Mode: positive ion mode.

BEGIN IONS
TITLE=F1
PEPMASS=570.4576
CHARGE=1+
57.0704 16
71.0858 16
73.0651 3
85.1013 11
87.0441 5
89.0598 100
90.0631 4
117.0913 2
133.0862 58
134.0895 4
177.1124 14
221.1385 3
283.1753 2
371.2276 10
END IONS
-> Likely formula C29H60O9 ([M+NH4]+, ion C29H64NO9+). Likely class: Organooxygen compounds. tR 6.3 min.
Fragment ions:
  57.0704 C4H9+
  71.0858 C5H11+
  85.1013 C6H13+
  87.0441 C4H7O2+
  89.0598 C4H9O2+
  133.0862 C6H13O3+
  177.1124 C8H17O4+
  371.2276 C16H35O9+
Ranked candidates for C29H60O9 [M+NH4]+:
  CCCCCCCCCCCC(C)OCCOCCOCCOCCOCCOCCOCCOCCO: 0.26
  CCCCCCCCCCCCCOCCOCCOCCOCCOCCOCCOCCOCCO: 0.14
  CCCCCCCCCCC(CC)OCCOCCOCCOCCOCCOCCOCCOCCO (in silico): 0.04
  CCCCCCC(CCCCCC)OCCOCCOCCOCCOCCOCCOCCOCCO (in silico): 0.03
  none of these: 0.53

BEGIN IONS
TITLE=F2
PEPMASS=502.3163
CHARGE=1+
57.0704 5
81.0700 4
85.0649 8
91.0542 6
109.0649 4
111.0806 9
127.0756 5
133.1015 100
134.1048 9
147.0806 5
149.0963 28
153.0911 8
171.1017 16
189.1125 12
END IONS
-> C29H40O6, [M+NH4]+: CCCc1ccc(C2OC(C(O)CO)C3OC(c4ccc(CCC)cc4)OC(CCC)C3O2)cc1 or an isomer (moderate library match). (Benzenoids / Benzene and substituted derivatives). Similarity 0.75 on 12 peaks. tR 6.3 min.
Fragment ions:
  85.0649 C5H9O+
  91.0542 C7H7+
  109.0649 C7H9O+
  133.1015 C10H13+
  147.0806 C10H11O+
  149.0963 C10H13O+
  153.0911 C9H13O2+
  171.1017 C9H15O3+
  189.1125 C9H17O4+

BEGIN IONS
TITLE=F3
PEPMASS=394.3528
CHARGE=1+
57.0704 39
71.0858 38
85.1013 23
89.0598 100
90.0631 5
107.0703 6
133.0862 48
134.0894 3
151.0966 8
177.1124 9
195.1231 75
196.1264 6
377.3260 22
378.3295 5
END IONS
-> Likely formula C21H44O5 ([M+NH4]+, ion C21H48NO5+). Likely class: Organooxygen compounds. tR 6.2 min.
Fragment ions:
  57.0704 C4H9+
  71.0858 C5H11+
  85.1013 C6H13+
  107.0703 C4H11O3+
  151.0966 C6H15O4+
  195.1231 C8H19O5+
  377.3260 C21H45O5+ loss of NH3
Ranked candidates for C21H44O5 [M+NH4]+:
  2-[2-[2-(2-tridecoxyethoxy)ethoxy]ethoxy]ethanol, CCCCCCCCCCCCCOCCOCCOCCOCCO: 0.30
  2-[2-[2-[2-(11-methyldodecoxy)ethoxy]ethoxy]ethoxy]ethanol, CC(C)CCCCCCCCCCOCCOCCOCCOCCO: 0.05
  none of these: 0.65

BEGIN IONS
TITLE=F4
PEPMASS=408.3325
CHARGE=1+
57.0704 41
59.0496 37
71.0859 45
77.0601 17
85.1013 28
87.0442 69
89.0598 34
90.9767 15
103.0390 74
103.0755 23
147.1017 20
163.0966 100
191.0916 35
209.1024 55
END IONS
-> Likely formula C21H42O6 ([M+NH4]+, ion C21H46NO6+). Likely class: Carboxylic acids and derivatives. tR 6.2 min.
Fragment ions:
  57.0704 C4H9+
  59.0496 C3H7O+
  71.0859 C5H11+
  77.0601 C3H9O2+
  85.1013 C6H13+
  87.0442 C4H7O2+
  103.0390 C4H7O3+
  103.0755 C5H11O2+
  147.1017 C7H15O3+
  163.0966 C7H15O4+
  191.0916 C8H15O5+
  209.1024 C8H17O6+
Ranked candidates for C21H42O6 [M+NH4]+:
  2-[2-[2-(2-tridecoxyethoxy)ethoxy]ethoxy]acetic acid, CCCCCCCCCCCCCOCCOCCOCCOCC(=O)O: 0.30
  none of these: 0.70

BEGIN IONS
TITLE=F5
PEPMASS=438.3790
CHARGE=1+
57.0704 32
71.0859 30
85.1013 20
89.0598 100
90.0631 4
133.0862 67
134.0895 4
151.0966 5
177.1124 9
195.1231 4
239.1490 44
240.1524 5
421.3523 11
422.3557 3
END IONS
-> Likely formula C23H48O6 ([M+NH4]+, ion C23H52NO6+). Likely class: Organooxygen compounds. tR 6.2 min.
Fragment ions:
  57.0704 C4H9+
  71.0859 C5H11+
  85.1013 C6H13+
  151.0966 C6H15O4+
  239.1490 C10H23O6+
  421.3523 C23H49O6+ loss of NH3
Ranked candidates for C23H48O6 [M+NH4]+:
  2-[2-[2-[2-(2-tridecoxyethoxy)ethoxy]ethoxy]ethoxy]ethanol, CCCCCCCCCCCCCOCCOCCOCCOCCOCCO: 0.30
  CCCCCCCCCCCC(C)OCCOCCOCCOCCOCCO (in silico): 0.07
  none of these: 0.63

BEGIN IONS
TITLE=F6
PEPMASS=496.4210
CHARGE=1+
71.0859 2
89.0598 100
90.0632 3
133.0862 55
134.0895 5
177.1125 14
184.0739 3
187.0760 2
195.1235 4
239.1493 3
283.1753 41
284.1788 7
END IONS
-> Likely formula C26H54O7 ([M+NH4]+, ion C26H58NO7+). Likely class: Organooxygen compounds. tR 6.6 min.
Fragment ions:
  283.1753 C12H27O7+
Ranked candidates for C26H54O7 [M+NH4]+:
  3,6,9,12,15,18-Hexaoxadotriacontan-1-ol, CCCCCCCCCCCCCCOCCOCCOCCOCCOCCOCCO: 0.30
  CCCCCCCCCCCCC(C)OCCOCCOCCOCCOCCOCCO (in silico): 0.07
  none of these: 0.63

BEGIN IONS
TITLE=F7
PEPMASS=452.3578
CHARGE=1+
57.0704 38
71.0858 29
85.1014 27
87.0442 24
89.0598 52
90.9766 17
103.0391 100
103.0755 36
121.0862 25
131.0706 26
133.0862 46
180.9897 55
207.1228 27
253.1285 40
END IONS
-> Likely formula C23H46O7 ([M+NH4]+, ion C23H50NO7+). tR 6.2 min.
Fragment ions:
  57.0704 C4H9+
  71.0858 C5H11+
  85.1014 C6H13+
  87.0442 C4H7O2+
  89.0598 C4H9O2+
  103.0391 C4H7O3+
  103.0755 C5H11O2+
  121.0862 C5H13O3+
  131.0706 C6H11O3+
  133.0862 C6H13O3+
  207.1228 C9H19O5+
  253.1285 C10H21O7+
Ranked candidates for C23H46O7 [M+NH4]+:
  CCCCCCCCCCCCCOC(=O)COCCOCCOCCOCCO: 0.29
  CCCCCCCCCCCCCOCCOCCOCCOCCOCC(=O)O: 0.05
  none of these: 0.66

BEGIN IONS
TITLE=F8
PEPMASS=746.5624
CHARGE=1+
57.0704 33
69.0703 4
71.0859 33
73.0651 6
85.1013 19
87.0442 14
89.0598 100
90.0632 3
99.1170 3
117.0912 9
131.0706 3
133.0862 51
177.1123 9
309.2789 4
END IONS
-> Likely formula C37H76O13 ([M+NH4]+, ion C37H80NO13+). Likely class: Organooxygen compounds. tR 6.1 min.
Fragment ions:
  57.0704 C4H9+
  69.0703 C5H9+
  71.0859 C5H11+
  73.0651 C4H9O+
  85.1013 C6H13+
  87.0442 C4H7O2+
  89.0598 C4H9O2+
  117.0912 C6H13O2+
  133.0862 C6H13O3+
  177.1123 C8H17O4+
Ranked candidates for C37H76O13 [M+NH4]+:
  CCCCCCCCCCCCCOCCOCCOCCOCCOCCOCCOCCOCCOCCOCCOCCOCCO: 0.30
  CC(C)CCCCCCCCCCOCCOCCOCCOCCOCCOCCOCCOCCOCCOCCOCCOCCO: 0.06
  none of these: 0.64

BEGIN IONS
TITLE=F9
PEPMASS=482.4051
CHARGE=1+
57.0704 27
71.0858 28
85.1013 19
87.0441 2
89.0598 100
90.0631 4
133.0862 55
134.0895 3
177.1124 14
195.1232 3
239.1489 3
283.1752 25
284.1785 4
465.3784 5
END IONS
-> Likely formula C25H52O7 ([M+NH4]+, ion C25H56NO7+). Likely class: Organooxygen compounds. tR 6.2 min.
Fragment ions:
  57.0704 C4H9+
  71.0858 C5H11+
  85.1013 C6H13+
  283.1752 C12H27O7+
  465.3784 C25H53O7+ loss of NH3
Ranked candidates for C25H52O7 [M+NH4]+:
  CCCCCCCCCCCCCOCCOCCOCCOCCOCCOCCO: 0.30
  CC(C)CCCCCCCCCCOCCOCCOCCOCCOCCOCCO: 0.10
  none of these: 0.60

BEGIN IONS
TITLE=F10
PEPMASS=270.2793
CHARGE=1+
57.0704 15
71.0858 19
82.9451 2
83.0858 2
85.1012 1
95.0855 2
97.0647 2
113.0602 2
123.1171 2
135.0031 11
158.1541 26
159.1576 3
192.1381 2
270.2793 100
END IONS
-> Likely formula C17H35NO ([M+H]+, ion C17H36NO+). tR 6.7 min.
Fragment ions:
  57.0704 C4H9+
  71.0858 C5H11+
  83.0858 C6H11+
  85.1012 C6H13+
  95.0855 C7H11+
  97.0647 C6H9O+
  123.1171 C9H15+
  158.1541 C9H20NO+
  270.2793 precursor
Ranked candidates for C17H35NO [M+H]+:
  N,N-bis(2-ethylhexyl)formamide, CCCCC(CC)CN(C=O)CC(CC)CCCC: 0.24
  N-octylnonanamide, CCCCCCCCNC(=O)CCCCCCCC: 0.06
  N,N-dioctylformamide, CCCCCCCCN(C=O)CCCCCCCC: 0.04
  none of these: 0.66

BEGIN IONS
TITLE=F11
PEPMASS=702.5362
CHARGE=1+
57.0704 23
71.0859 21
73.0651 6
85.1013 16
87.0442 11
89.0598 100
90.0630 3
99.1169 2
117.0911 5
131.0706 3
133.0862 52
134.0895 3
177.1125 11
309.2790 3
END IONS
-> Likely formula C35H72O12 ([M+NH4]+, ion C35H76NO12+). Likely class: Organooxygen compounds. tR 6.1 min.
Fragment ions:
  57.0704 C4H9+
  71.0859 C5H11+
  73.0651 C4H9O+
  85.1013 C6H13+
  87.0442 C4H7O2+
  89.0598 C4H9O2+
  117.0911 C6H13O2+
  133.0862 C6H13O3+
  177.1125 C8H17O4+
Ranked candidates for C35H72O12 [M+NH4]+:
  CCCCCCCCCCCCCOCCOCCOCCOCCOCCOCCOCCOCCOCCOCCOCCO: 0.30
  CC(C)CCCCCCCCCCOCCOCCOCCOCCOCCOCCOCCOCCOCCOCCOCCO: 0.08
  none of these: 0.62

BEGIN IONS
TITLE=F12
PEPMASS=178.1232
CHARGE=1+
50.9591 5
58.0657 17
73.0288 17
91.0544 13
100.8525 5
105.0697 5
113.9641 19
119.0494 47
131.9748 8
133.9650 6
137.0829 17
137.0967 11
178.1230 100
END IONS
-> Composition C11H16NO+; not identified further. tR 6.6 min.
Fragment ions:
  58.0657 C3H8N+
  91.0544 C7H7+ loss of C4H9NO
  105.0697 C8H9+ loss of C3H7NO
  119.0494 C8H7O+ loss of C3H9N
  137.0829 C8H11NO+•
  137.0967 C9H13O+ loss of C2H3N
  178.1230 precursor
Ranked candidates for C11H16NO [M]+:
  trimethyl(phenacyl)azanium, C[N+](C)(C)CC(=O)c1ccccc1: 0.26
  (2-formylphenyl)methyl-trimethylazanium, C[N+](C)(C)Cc1ccccc1C=O: 0.20
  (3-formylphenyl)methyl-trimethylazanium, C[N+](C)(C)Cc1cccc(C=O)c1: 0.13
  [(E)-2-(4-hydroxyphenyl)ethenyl]-trimethylazanium, C[N+](C)(C)C=Cc1ccc(O)cc1: 0.12
  (4-formylphenyl)methyl-trimethylazanium, C[N+](C)(C)Cc1ccc(C=O)cc1: 0.05
  none of these: 0.24

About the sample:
Organism: Homo sapiens
Instrument: Q Exactive
Study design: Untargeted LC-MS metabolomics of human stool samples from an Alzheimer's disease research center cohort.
Run details: material: stool
Data set: U19 Stanford ADRC Samples
Tags: metabolomics, stool samples
